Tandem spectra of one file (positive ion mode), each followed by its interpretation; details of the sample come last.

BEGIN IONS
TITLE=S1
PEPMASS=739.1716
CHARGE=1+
81.034 69 C5H5O+
85.029 271 C4H5O2+
99.045 44 C5H7O2+
103.039 62 C4H7O3+
109.029 230 C6H5O2+
127.039 625 C6H7O3+
145.050 134 C6H9O4+
187.060 116 C8H11O5+
231.050 155 C9H11O7+
347.076 999 C17H15O8+
END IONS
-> Ion formula C32H35O20+; adduct and structure open. (p = 0.99). Eluted at 5.7 min.

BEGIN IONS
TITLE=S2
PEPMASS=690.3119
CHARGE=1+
121.029 87 C7H5O2+
163.039 102 C9H7O3+
287.164 97 C18H23O3+
289.143 96
301.143 114 C18H21O4+
313.143 128 C19H21O4+
329.174 68 C20H25O4+
331.154 454 C19H23O5+
341.175 69 C21H25O4+
355.154 321 C21H23O5+
385.164 310 C22H25O6+
397.164 191 C23H25O6+
415.175 453 C23H27O7+
419.187 45 C26H27O5+
433.186 999 C23H29O8+
449.194 149
451.197 201 C23H31O9+
467.206 45 C27H31O7+
503.205 81
533.217 93
551.228 104
569.238 95 C31H37O10+
END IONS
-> Ion C35H48NO13+, likely [M+NH4]+ of C35H44O13; structure open. (p = 0.91). Eluted at 5.5 min.

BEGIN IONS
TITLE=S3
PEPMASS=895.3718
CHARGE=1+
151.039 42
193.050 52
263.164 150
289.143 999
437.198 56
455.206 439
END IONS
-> Unknown. Eluted at 5.6 min.

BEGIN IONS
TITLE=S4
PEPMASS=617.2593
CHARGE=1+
147.044 58 C9H7O2+
151.039 216 C8H7O3+
193.050 165 C10H9O4+
287.164 67 C18H23O3+
289.143 313 C17H21O4+
301.144 121 C18H21O4+
313.143 86 C19H21O4+
331.154 399 C19H23O5+
341.175 84 C21H25O4+
355.153 218 C21H23O5+
371.184 45
385.165 241 C22H25O6+
397.165 158 C23H25O6+
415.175 382 C23H27O7+
433.186 999 C23H29O8+
449.196 56 C27H29O6+
451.197 185 C23H31O9+
479.206 95 C28H31O7+
533.219 82 C31H33O8+ (CH8O4 lost)
563.228 61 C32H35O9+ (3 H2O lost)
581.235 118
599.247 82 C32H39O11+ (H2O lost)
END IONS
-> Ion C32H41O12+, likely [M+H]+ of C32H40O12; structure open. (p = 0.94). Eluted at 5.7 min.

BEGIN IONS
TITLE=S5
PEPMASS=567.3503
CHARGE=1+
70.066 230 C4H8N+
86.097 75 C5H12N+
185.092 111 C8H13N2O3+
213.160 49 C11H21N2O2+
224.103 158 C10H14N3O3+
242.113 453 C10H16N3O4+
258.145 79 C11H20N3O4+
259.140 78 C10H19N4O4+
270.181 112 C13H24N3O3+
327.202 554 C15H27N4O4+
337.186 55
355.197 999 C16H27N4O5+
357.213 54 C16H29N4O5+
426.271 280 C20H36N5O5+
436.255 122 C21H34N5O5+
440.286 114 C21H38N5O5+
454.266 828 C21H36N5O6+
468.281 159 C22H38N5O6+ (C5H9NO lost)
522.328 50 C26H44N5O6+ (CH3NO lost)
539.355 430 C26H47N6O6+ (CO lost)
549.339 83 C27H45N6O6+ (H2O lost)
567.350 672 C27H47N6O7+ (precursor)
END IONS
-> Ion C27H47N6O7+, likely [M+H]+ of C27H46N6O7; structure open. Class: Carboxylic acids and derivatives. (p = 0.97). Eluted at 5.7 min.
Chance of each structure for C27H46N6O7 [M+H]+: Cyclo(glycylleucylvalylleucylprolylseryl), CC(C)CC1N=C(O)C(C(C)C)N=C(O)C(CC(C)C)N=C(O)CN=C(O)C(CO)N=C(O)C2CCCN2C1=O, p=9%; CCC(C)C1NC(=O)CNC(=O)C(CO)NC(=O)C2CCCN2C(=O)C(C(C)CC)NC(=O)C(C(C)C)NC1=O (in silico), p=6%; none of these, p=85%

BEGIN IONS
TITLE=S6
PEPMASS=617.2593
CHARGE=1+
151.039 152 C8H7O3+
193.050 172 C10H9O4+
263.164 134 C16H23O3+
289.143 999 C17H21O4+
301.143 89 C18H21O4+
313.143 53 C19H21O4+
331.154 226 C19H23O5+
355.153 140 C21H23O5+
385.164 188 C22H25O6+
397.164 97 C23H25O6+
415.177 189 C23H27O7+
433.185 508 C23H29O8+
449.201 57
451.198 117 C23H31O9+
455.208 127 C26H31O7+
581.236 47
END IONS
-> Ion C32H41O12+, likely [M+H]+ of C32H40O12; structure open. (p = 0.89). Eluted at 5.6 min.

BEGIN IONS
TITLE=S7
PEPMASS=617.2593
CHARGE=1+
151.039 180 C8H7O3+
193.049 133 C10H9O4+
287.164 56 C18H23O3+
289.143 393 C17H21O4+
301.143 127 C18H21O4+
313.143 122 C19H21O4+
331.154 420 C19H23O5+
341.175 67 C21H25O4+
355.154 264 C21H23O5+
385.164 225 C22H25O6+
397.165 206 C23H25O6+
415.176 352 C23H27O7+
433.126 61
433.186 999 C23H29O8+
449.195 63 C27H29O6+
451.197 227 C23H31O9+
455.206 58 C26H31O7+
479.207 81 C28H31O7+
533.218 55 C31H33O8+ (CH8O4 lost)
563.227 45 C32H35O9+ (3 H2O lost)
581.238 96 C32H37O10+ (2 H2O lost)
599.247 78
END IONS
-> Ion C32H41O12+, likely [M+H]+ of C32H40O12; structure open. (p = 0.94). Eluted at 5.7 min.

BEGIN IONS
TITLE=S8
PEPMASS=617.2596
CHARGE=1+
151.039 194 C8H7O3+
193.049 115 C10H9O4+
263.164 45 C16H23O3+
287.165 48 C18H23O3+
289.143 402 C17H21O4+
301.143 147
313.143 74 C19H21O4+
331.154 409 C19H23O5+
341.174 47 C21H25O4+
355.153 237 C21H23O5+
385.164 230 C22H25O6+
397.164 167 C23H25O6+
415.175 397 C23H27O7+
433.186 999 C23H29O8+
451.196 213 C23H31O9+
455.207 56 C26H31O7+
479.207 83 C28H31O7+
533.216 52 C31H33O8+ (CH8O4 lost)
581.237 87 C32H37O10+ (2 H2O lost)
599.252 79
END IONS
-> Ion C32H41O12+, likely [M+H]+ of C32H40O12; structure open. (p = 0.94). Eluted at 5.6 min.

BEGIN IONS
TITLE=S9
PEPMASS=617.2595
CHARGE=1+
151.039 231 C8H7O3+
193.049 154 C10H9O4+
263.163 147
287.164 79 C18H23O3+
289.143 999 C17H21O4+
301.143 103 C18H21O4+
313.142 72
331.154 340 C19H23O5+
341.174 48 C21H25O4+
355.153 209
385.165 224 C22H25O6+
397.164 162 C23H25O6+
415.175 319 C23H27O7+
433.186 768 C23H29O8+
451.195 221
455.205 162
479.206 112 C28H31O7+
563.228 55 C32H35O9+ (3 H2O lost)
581.239 63 C32H37O10+ (2 H2O lost)
599.248 55 C32H39O11+ (H2O lost)
END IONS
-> Ion C32H41O12+, likely [M+H]+ of C32H40O12; structure open. (p = 0.94). Eluted at 5.5 min.

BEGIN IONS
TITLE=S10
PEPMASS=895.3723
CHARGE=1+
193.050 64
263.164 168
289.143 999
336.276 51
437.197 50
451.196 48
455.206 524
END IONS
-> No confident match or formula. Eluted at 5.5 min.

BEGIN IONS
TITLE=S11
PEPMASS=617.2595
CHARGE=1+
151.039 188 C8H7O3+
193.050 181 C10H9O4+
263.165 102 C16H23O3+
289.143 999 C17H21O4+
301.145 64
313.143 60 C19H21O4+
331.153 253 C19H23O5+
341.173 42
355.154 163 C21H23O5+
385.164 204 C22H25O6+
397.165 95 C23H25O6+
415.174 227 C23H27O7+
433.186 658 C23H29O8+
451.196 184 C23H31O9+
455.206 129 C26H31O7+
479.202 68
563.229 55 C32H35O9+ (3 H2O lost)
581.239 85 C32H37O10+ (2 H2O lost)
END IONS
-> Ion C32H41O12+, likely [M+H]+ of C32H40O12; structure open. (p = 0.94). Eluted at 5.6 min.

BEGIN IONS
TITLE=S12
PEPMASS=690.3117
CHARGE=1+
121.029 81 C7H5O2+
163.039 86 C9H7O3+
287.166 74
289.145 83 C17H21O4+
301.144 116 C18H21O4+
305.174 44 C18H25O4+
313.143 134 C19H21O4+
329.176 54 C20H25O4+
331.154 463 C19H23O5+
341.176 47 C21H25O4+
355.155 281 C21H23O5+
385.163 220
397.164 197 C23H25O6+
415.175 340 C23H27O7+
419.186 57 C26H27O5+
433.185 999 C23H29O8+
449.195 139 C27H29O6+
451.197 184 C23H31O9+
503.205 89
533.220 93
551.228 150
569.238 116 C31H37O10+
END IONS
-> Ion C35H48NO13+, likely [M+NH4]+ of C35H44O13; structure open. (p = 0.91). Eluted at 5.5 min.

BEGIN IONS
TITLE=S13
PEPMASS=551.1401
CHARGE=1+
85.029 106 C4H5O2+
96.883 54
127.039 72 C6H7O3+
153.018 97 C7H5O4+
171.028 70 C7H7O5+
172.928 57
177.054 80 C10H9O3+
183.067 54
204.938 55
219.028 68 C11H7O5+
261.041 139
301.068 66
303.086 999 C16H15O6+
327.085 57
345.097 68 C18H17O7+
357.248 67
END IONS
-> Ion C25H27O14+, likely [M+H]+ of C25H26O14; structure open. Class: Flavonoids. (p = 0.91). Eluted at 5.4 min.
Chance of each structure for C25H26O14 [M+H]+: COc1ccc(C2CC(=O)c3c(O)cc(OC4OC(COC(=O)CC(=O)O)C(O)C(O)C4O)cc3O2)cc1O (in silico), p=19%; none of these, p=81%

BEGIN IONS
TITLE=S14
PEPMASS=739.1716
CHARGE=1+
81.034 75 C5H5O+
85.029 248 C4H5O2+
97.029 86 C5H5O2+
99.044 73 C5H7O2+
103.039 58 C4H7O3+
109.029 185 C6H5O2+
127.039 593 C6H7O3+
145.049 71 C6H9O4+
187.060 72 C8H11O5+
213.040 66 C9H9O6+
231.050 124 C9H11O7+
347.076 999 C17H15O8+
END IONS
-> Ion formula C32H35O20+; adduct and structure open. (p = 0.99). Eluted at 5.6 min.

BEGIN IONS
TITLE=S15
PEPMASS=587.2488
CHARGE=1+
121.028 88 C7H5O2+
163.039 95 C9H7O3+
177.055 43 C10H9O3+
287.165 61 C18H23O3+
289.143 108 C17H21O4+
301.143 138 C18H21O4+
313.143 109 C19H21O4+
331.153 307 C19H23O5+
355.154 280 C21H23O5+
385.164 220 C22H25O6+
397.165 180 C23H25O6+
415.174 326 C23H27O7+
433.186 999 C23H29O8+
449.196 81 C27H29O6+
451.196 167 C23H31O9+
467.207 66 C27H31O7+
503.207 66 C30H31O7+ (CH8O4 lost)
551.225 80
569.236 91
END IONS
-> Ion formula C31H39O11+; adduct and structure open. Class: Flavonoids. (p = 0.98). Eluted at 5.5 min.

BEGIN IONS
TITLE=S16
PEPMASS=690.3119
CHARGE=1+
121.029 76 C7H5O2+
163.039 113 C9H7O3+
287.166 96
289.143 116 C17H21O4+
301.143 114 C18H21O4+
313.144 153 C19H21O4+
329.177 56
331.154 441 C19H23O5+
355.154 279 C21H23O5+
371.187 52
385.164 264 C22H25O6+
397.165 200 C23H25O6+
415.175 419 C23H27O7+
419.186 82 C26H27O5+
433.186 999 C23H29O8+
449.195 143
451.196 165 C23H31O9+
491.208 67
503.205 112
533.222 62 C24H37O13+
551.227 155
569.240 97 C31H37O10+
END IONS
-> Ion C35H48NO13+, likely [M+NH4]+ of C35H44O13; structure open. (p = 0.91). Eluted at 5.6 min.

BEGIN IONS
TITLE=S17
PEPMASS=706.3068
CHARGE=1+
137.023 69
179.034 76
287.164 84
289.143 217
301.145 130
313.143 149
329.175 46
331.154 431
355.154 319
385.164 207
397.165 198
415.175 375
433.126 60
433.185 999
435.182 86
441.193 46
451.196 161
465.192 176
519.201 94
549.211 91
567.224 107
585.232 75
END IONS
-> Not annotated. Eluted at 5.5 min.

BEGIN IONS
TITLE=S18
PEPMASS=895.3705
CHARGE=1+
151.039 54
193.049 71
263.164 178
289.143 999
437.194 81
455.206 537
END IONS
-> No confident match or formula. Eluted at 5.6 min.

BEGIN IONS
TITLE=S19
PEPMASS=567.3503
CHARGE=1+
70.066 182 C4H8N+
86.097 65 C5H12N+
185.092 104 C8H13N2O3+
213.160 44 C11H21N2O2+
224.103 132 C10H14N3O3+
242.113 430 C10H16N3O4+
258.144 73 C11H20N3O4+
259.139 72
270.180 116 C11H22N6O2+•
327.202 545 C15H27N4O4+
337.187 58 C16H25N4O4+
355.197 999 C16H27N4O5+
357.212 62 C16H29N4O5+
426.271 268 C20H36N5O5+
436.253 89
440.286 102 C21H38N5O5+
454.266 850 C21H36N5O6+
468.281 182 C22H38N5O6+ (C5H9NO lost)
522.327 43
539.354 354 C26H47N6O6+ (CO lost)
549.340 75 C27H45N6O6+ (H2O lost)
567.349 654 C27H47N6O7+ (precursor)
END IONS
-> Ion C27H47N6O7+, likely [M+H]+ of C27H46N6O7; structure open. Class: Carboxylic acids and derivatives. (p = 0.97). Eluted at 5.6 min.
Chance of each structure for C27H46N6O7 [M+H]+: Cyclo(glycylleucylvalylleucylprolylseryl), CC(C)CC1N=C(O)C(C(C)C)N=C(O)C(CC(C)C)N=C(O)CN=C(O)C(CO)N=C(O)C2CCCN2C1=O, p=9%; CCC(C)C1NC(=O)CNC(=O)C(CO)NC(=O)C2CCCN2C(=O)C(C(C)CC)NC(=O)C(C(C)C)NC1=O (in silico), p=6%; none of these, p=85%

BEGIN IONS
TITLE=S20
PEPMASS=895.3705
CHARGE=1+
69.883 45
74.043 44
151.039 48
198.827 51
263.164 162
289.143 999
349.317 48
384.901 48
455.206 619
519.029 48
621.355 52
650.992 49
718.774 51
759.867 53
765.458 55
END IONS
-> No annotation. Eluted at 5.6 min.

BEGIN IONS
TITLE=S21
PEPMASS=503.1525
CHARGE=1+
147.044 70 C9H7O2+
290.930 42
307.081 504 C15H15O7+
329.063 235 C15H14NaO7+
331.079 97 C15H16NaO7+
347.076 64 C17H15O8+
349.088 77
373.087 83
389.082 196
391.094 440
391.138 205 C18H24NaO8+
417.078 58
417.153 218 C20H26NaO8+ (C3H2O3 lost)
433.075 198 C18H18NaO11+ (C5H10 lost)
435.090 915 C18H20NaO11+ (C5H8 lost)
459.162 629 C22H28NaO9+ (CO2 lost)
503.151 999 C23H28NaO11+ (precursor)
END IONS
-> Ion C23H28NaO11+, likely [M+Na]+ of C23H28O11; structure open. (p = 0.92). Eluted at 5.7 min.

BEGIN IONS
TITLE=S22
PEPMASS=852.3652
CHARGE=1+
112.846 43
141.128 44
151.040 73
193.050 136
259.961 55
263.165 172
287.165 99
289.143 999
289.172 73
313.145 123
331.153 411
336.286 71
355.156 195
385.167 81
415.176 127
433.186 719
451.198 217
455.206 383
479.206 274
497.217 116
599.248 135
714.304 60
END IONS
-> Unassigned. Eluted at 5.5 min.

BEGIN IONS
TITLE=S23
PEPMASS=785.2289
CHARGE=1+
71.050 173 C4H7O+
85.029 251 C4H5O2+
129.055 149 C6H9O3+
177.055 999 C10H9O3+
195.065 65 C10H11O4+
301.071 193 C16H13O6+
321.096 94 C16H17O7+
339.107 170 C16H19O8+
END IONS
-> Ion formula C38H41O18+; adduct and structure open. Class: Flavonoids. (p = 0.99). Eluted at 5.7 min.

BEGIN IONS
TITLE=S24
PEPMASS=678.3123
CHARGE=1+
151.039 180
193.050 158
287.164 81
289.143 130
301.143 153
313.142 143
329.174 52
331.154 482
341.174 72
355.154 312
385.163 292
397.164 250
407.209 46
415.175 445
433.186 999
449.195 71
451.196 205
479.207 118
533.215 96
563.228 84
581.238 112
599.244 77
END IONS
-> No annotation. Eluted at 5.6 min.

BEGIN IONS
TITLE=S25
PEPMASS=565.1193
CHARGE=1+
85.029 113 C4H5O2+
109.029 53 C6H5O2+
127.039 132 C6H7O3+
145.050 41 C6H9O4+
159.029 45 C6H7O5+
317.065 999 C16H13O7+
END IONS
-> Isorhamnetin 3-(6''-malonylglucoside), COc1cc(-c2oc3cc(O)cc(O)c3c(=O)c2OC2OC(COC(=O)CC(=O)O)C(O)C(O)C2O)ccc1O or a close isomer (C25H24O15, [M+H]+). Class: Flavonoids. (p = 0.91). Eluted at 5.4 min.
Chance of each structure for C25H24O15 [M+H]+: Isorhamnetin 3-(6''-malonylglucoside), COc1cc(-c2oc3cc(O)cc(O)c3c(=O)c2OC2OC(COC(=O)CC(=O)O)C(O)C(O)C2O)ccc1O, p=48%; none of these, p=52%

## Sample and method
Species: Citrus hystrix
MS platform: Orbitrap Fusion
Study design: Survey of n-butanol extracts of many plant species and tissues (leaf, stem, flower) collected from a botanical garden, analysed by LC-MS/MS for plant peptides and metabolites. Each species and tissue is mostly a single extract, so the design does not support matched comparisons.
Material: leaf
Setting: botanical garden, adult live plants
Dataset: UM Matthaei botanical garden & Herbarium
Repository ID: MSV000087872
